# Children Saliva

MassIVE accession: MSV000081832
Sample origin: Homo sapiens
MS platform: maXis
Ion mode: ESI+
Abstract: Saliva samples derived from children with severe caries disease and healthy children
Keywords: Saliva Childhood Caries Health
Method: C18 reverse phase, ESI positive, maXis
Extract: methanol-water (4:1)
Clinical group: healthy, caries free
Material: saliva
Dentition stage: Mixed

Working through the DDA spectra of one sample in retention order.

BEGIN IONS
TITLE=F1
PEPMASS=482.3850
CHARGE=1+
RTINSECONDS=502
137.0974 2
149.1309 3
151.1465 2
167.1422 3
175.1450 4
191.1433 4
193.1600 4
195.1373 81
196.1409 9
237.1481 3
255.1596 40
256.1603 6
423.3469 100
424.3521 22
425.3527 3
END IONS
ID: Best ion formula, uncertain: C28H52NO5+.
Peak formulas, by exact mass: 423.3469: C26H47O4+ loss of C2H5NO | 255.1596: C14H23O4+ | 195.1373: C12H19O2+ | 191.1433: C13H19O+

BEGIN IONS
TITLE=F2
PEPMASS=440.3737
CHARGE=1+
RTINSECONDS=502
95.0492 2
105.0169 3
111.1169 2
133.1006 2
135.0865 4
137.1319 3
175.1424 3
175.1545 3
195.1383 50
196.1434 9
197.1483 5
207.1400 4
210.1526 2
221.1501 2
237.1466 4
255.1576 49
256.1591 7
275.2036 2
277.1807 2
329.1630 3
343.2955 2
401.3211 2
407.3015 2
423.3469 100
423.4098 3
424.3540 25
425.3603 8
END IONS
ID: Ion formula C26H50NO4+; adduct and structure open.
Peak formulas, by exact mass: 423.3469: C26H47O4+ loss of NH3 | 255.1576: C14H23O4+ | 195.1383: C12H19O2+

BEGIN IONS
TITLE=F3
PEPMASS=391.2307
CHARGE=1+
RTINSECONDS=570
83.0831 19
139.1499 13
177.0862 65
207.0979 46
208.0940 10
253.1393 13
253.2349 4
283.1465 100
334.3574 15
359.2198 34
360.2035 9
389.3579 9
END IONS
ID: C15H30N6O6, seen as [M+H]+; assigned to Hexa(methoxymethyl)melamine, COCN(COC)c1nc(N(COC)COC)nc(N(COC)COC)n1.
Chance of each structure for C15H30N6O6 [M+H]+: Hexa(methoxymethyl)melamine, COCN(COC)c1nc(N(COC)COC)nc(N(COC)COC)n1 98% | none of these 2%
Peak formulas, by exact mass: 253.1393: C9H21N2O6+ | 177.0862: C6H13N2O4+

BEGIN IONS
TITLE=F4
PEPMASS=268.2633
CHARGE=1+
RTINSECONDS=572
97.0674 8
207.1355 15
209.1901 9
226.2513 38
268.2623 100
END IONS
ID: Ion formula C17H34NO+; adduct and structure open.
Peak formulas, by exact mass: 268.2623: C17H34NO+ precursor | 226.2513: C15H32N+ loss of C2H2O | 209.1901: C14H25O+ loss of C3H9N
